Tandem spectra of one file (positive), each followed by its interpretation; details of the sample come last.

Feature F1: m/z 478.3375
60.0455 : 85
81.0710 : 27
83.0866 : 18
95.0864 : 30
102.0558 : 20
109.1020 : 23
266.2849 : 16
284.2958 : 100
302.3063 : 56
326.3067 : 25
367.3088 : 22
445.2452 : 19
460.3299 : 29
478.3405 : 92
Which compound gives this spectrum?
Ion C24H48NO8+, likely [M+H]+ of C24H47NO8; structure open. Observed at 513 s.

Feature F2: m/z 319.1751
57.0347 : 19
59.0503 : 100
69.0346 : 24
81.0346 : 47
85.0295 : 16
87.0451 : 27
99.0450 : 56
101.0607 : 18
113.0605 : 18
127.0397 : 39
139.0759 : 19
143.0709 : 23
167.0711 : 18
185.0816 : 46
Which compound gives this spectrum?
Ion C15H27O7+, likely [M+H]+ of C15H26O7; structure open. Observed at 520 s.

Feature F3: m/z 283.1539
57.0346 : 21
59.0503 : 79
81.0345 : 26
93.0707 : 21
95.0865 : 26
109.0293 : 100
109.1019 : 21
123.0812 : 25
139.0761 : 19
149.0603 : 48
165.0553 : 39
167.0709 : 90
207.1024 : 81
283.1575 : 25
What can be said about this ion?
Fragment formulas: 207.1024 C12H15O3+, 167.0709 C9H11O3+, 109.0293 C6H5O2+. The ion is C15H23O5+. Observed at 520 s.

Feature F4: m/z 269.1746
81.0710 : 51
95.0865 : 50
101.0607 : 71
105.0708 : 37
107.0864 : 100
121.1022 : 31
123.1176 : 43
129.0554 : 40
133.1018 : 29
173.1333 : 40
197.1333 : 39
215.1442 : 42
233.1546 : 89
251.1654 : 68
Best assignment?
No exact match. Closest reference: FA 18:2;O3 ([M+H-H2O]+ 311.2217), shifted by -42.0470 (-C3H6). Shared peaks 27, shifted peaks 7. Ion formula C15H25O4+. Treat the relationship as a lead only. Observed at 521 s.

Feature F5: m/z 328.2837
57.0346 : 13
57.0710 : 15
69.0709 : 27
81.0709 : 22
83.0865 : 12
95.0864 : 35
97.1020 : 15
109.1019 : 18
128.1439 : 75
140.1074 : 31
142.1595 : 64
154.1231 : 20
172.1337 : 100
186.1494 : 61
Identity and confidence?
Fragments: 186.1494 C10H20NO2+, 172.1337 C9H18NO2+, 95.0864 C7H11+. The ion is C19H38NO3+. Observed at 525 s.

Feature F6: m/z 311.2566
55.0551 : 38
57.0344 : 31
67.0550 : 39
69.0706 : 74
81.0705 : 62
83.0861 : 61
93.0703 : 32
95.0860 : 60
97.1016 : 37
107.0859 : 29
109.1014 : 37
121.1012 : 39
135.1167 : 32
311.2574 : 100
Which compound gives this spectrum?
No annotation. Observed at 531 s.

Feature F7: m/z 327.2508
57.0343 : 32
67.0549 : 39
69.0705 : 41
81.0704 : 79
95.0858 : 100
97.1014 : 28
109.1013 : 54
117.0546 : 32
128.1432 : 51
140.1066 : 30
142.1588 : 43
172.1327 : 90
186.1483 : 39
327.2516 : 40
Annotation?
The ion is C19H35O4+. Observed at 532 s.

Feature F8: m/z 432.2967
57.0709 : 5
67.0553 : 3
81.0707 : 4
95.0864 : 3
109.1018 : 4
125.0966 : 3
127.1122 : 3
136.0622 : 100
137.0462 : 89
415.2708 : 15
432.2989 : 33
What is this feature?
Fragments: 137.0462 C5H5N4O+, 136.0622 C5H6N5+, 109.1018 C8H13+, 57.0709 C4H9+. Ion C23H38N5O3+, likely [M+H]+ of C23H37N5O3; structure open. Observed at 534 s.
Structure candidates for C23H37N5O3 [M+H]+, most likely first: 10-(6-aminopurin-9-yl)-8-oxooctadecanoic acid, CCCCCCCCC(CC(=O)CCCCCCC(=O)O)n1cnc2c(N)ncnc21, p=0.06 | O=C(O)CCCCCCCCCCCCCCCCC(=O)Nc1ncnc2nc[nH]c12 (in silico), p=0.06 | 9-(6-aminopurin-9-yl)-8-oxooctadecanoic acid, CCCCCCCCCC(C(=O)CCCCCCC(=O)O)n1cnc2c(N)ncnc21, p=0.03 | something else, p=0.85

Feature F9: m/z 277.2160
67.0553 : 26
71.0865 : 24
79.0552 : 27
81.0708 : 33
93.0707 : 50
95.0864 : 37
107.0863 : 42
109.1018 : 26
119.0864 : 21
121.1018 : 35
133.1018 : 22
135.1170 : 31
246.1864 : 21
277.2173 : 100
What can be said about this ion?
The ion is C18H29O2+. Observed at 534 s.

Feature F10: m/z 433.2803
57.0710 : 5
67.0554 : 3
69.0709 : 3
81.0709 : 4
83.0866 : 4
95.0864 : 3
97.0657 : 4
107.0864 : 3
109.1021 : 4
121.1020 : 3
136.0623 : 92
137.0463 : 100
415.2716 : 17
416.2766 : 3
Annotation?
No annotation. Observed at 536 s.

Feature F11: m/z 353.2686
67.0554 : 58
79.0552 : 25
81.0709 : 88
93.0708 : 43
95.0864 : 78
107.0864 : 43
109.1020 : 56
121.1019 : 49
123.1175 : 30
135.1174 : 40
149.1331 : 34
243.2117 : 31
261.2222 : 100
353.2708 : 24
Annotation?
The ion is C21H37O4+. Class: Fatty Acyls. Observed at 536 s.

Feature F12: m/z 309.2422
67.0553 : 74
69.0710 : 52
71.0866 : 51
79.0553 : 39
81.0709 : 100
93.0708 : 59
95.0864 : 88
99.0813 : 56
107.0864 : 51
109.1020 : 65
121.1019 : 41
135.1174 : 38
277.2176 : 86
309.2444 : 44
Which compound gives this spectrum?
The ion is C19H33O3+. Class: Fatty Acyls. Observed at 537 s.

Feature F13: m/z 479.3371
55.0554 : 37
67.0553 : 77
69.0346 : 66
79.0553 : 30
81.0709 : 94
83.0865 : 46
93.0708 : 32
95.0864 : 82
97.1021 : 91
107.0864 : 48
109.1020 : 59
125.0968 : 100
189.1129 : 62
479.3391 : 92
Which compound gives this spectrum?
Peaks explained: 97.1021 C7H13+, 81.0709 C6H9+. The ion is C28H47O6+. Observed at 537 s.

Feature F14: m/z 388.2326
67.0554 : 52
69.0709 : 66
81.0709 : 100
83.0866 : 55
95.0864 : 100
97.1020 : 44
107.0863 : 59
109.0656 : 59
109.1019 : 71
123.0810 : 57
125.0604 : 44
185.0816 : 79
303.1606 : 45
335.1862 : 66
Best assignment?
Ion C19H34NO7+, likely [M+NH4]+ of C19H30O7; structure open. Observed at 542 s.

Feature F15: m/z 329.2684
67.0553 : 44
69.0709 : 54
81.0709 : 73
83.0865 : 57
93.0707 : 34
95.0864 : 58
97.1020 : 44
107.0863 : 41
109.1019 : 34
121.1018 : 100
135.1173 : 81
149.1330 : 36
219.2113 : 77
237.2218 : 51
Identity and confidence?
Peaks explained: 219.2113 C16H27+, 81.0709 C6H9+. The ion is C19H37O4+. Class: Glycerolipids. Observed at 543 s.

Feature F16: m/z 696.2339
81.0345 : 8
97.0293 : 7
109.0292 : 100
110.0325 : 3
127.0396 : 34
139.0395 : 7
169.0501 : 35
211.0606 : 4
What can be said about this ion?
Ion C28H42NO19+, likely [M+NH4]+ of C28H38O19; structure open. Observed at 543 s.

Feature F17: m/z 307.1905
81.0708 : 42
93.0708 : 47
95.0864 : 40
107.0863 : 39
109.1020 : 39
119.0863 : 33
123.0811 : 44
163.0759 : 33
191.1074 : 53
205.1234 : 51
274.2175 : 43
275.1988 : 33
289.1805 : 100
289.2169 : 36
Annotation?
Fragments: 289.1805 C18H25O3+, 205.1234 C13H17O2+, 191.1074 C12H15O2+. The ion is C18H27O4+. Observed at 548 s.

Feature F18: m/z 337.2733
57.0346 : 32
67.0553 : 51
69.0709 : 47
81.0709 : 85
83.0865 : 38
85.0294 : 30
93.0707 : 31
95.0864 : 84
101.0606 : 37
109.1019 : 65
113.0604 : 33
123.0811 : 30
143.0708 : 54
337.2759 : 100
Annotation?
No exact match. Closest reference: FA 18:2 ([M+H]+ 281.2475), shifted by +56.0262 (+C3H4O). 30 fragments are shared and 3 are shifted. Likely C21H36O3, observed as [M+H]+. The link is tentative. Observed at 555 s.

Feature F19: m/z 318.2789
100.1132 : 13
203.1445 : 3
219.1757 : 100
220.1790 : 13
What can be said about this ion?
The ion is C21H36NO+. Observed at 557 s.

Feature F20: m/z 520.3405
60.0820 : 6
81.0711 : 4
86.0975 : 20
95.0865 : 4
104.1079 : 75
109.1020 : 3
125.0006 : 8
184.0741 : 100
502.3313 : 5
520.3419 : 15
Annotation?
LPC 18:2, C26H50NO7P, [M+H]+; lysophosphatidylcholine by its class-specific fragments. Observed at 561 s.

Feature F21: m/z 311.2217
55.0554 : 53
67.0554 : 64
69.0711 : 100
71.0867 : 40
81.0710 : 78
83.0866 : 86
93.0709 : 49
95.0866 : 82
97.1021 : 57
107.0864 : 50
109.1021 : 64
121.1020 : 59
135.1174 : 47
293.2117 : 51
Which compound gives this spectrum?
Assigned ions: 109.1021 C8H13+, 95.0866 C7H11+, 83.0866 C6H11+, 81.0710 C6H9+, 69.0711 C5H9+, 67.0554 C5H7+. The ion is C18H31O4+. Observed at 562 s.

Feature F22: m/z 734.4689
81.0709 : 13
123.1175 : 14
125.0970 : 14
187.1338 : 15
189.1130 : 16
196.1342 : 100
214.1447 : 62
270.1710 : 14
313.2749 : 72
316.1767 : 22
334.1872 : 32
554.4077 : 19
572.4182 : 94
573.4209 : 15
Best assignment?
Ion C37H68NO13+, likely [M+H]+ of C37H67NO13; structure open. Observed at 564 s.

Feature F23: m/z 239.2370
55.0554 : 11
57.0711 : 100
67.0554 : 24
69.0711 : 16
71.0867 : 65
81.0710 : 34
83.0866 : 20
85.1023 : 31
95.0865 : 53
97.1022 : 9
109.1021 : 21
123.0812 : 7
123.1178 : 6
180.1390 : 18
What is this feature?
The ion is C16H31O+. Class: Fatty Acyls. Observed at 565 s.

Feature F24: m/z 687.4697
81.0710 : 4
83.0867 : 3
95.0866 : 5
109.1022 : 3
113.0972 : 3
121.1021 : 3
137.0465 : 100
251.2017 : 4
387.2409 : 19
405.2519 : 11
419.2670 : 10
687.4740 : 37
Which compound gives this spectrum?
Unknown. Observed at 566 s.

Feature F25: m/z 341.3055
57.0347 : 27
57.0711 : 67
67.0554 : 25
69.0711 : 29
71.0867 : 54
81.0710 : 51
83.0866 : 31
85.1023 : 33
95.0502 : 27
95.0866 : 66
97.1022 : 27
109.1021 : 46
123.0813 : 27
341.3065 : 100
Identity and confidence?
Main product ions: 95.0866 C7H11+, 57.0711 C4H9+. The ion is C21H41O3+. Observed at 566 s.

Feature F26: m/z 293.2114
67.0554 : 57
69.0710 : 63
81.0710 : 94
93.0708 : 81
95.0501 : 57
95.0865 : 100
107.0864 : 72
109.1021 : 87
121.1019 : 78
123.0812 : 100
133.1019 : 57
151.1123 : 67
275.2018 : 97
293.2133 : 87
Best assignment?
Fragment formulas: 275.2018 C18H27O2+, 95.0865 C7H11+, 81.0710 C6H9+. The ion is C18H29O3+. May be an in-source fragment. Observed at 568 s.

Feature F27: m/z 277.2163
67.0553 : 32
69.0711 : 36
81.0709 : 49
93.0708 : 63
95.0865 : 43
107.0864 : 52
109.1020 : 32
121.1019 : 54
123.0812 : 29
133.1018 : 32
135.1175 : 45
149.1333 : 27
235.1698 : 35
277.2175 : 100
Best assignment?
Peaks explained: 107.0864 C8H11+, 93.0708 C7H9+, 81.0709 C6H9+. The ion is C18H29O2+. Observed at 568 s.

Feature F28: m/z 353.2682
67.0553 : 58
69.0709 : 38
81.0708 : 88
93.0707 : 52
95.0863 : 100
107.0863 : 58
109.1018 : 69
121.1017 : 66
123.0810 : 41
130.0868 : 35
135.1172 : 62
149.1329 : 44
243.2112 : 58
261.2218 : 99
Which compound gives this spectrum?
Fragment formulas: 109.1018 C8H13+, 107.0863 C8H11+, 95.0863 C7H11+, 93.0707 C7H9+, 81.0708 C6H9+, 67.0553 C5H7+. [M+H]+ of MG 18:3, C21H36O4; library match, given at the level the spectrum supports. Double-bond position and branching are not determined. Class: monoacylglycerol. Observed at 574 s.

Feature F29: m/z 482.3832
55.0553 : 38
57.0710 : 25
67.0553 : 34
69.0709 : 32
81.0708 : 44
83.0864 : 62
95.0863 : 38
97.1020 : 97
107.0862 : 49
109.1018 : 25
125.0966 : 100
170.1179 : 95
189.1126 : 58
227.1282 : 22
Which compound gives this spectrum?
The ion is C28H52NO5+. This ion alone may not settle the call. Observed at 574 s.

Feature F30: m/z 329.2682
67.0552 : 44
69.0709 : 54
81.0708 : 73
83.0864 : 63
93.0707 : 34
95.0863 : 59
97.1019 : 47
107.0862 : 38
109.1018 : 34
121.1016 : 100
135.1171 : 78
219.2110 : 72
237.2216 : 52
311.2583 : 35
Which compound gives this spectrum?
Peaks explained: 97.1019 C7H13+, 95.0863 C7H11+, 83.0864 C6H11+, 81.0708 C6H9+, 69.0709 C5H9+, 67.0552 C5H7+. The ion is C19H37O4+. Class: Glycerolipids. Observed at 575 s.

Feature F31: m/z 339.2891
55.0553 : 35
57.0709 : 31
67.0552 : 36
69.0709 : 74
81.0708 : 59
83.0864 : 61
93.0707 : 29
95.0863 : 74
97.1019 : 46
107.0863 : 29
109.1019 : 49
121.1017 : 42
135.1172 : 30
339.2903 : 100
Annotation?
The ion is C21H39O3+. Class: Glycerolipids. Observed at 575 s.

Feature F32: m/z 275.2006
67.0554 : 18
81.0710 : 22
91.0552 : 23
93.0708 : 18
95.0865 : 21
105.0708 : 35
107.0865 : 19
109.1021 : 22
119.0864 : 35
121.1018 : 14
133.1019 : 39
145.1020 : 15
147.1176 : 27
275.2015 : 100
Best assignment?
Assigned ions: 147.1176 C11H15+, 119.0864 C9H11+, 105.0708 C8H9+. The ion is C18H27O2+. Class: Fatty Acyls. Observed at 578 s.

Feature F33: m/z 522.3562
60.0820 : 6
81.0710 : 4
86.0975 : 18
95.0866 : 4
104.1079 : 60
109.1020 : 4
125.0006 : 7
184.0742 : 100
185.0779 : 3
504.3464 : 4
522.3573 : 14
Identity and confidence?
lysophosphatidylcholine; LPC 18:1; C26H52NO7P; [M+H]+. Observed at 578 s.

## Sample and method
Listed for the study as a whole: Synechococcus, environmental samples
MS platform: Q Exactive
Method: Pos mode, MS2
Material: algal extract
Title: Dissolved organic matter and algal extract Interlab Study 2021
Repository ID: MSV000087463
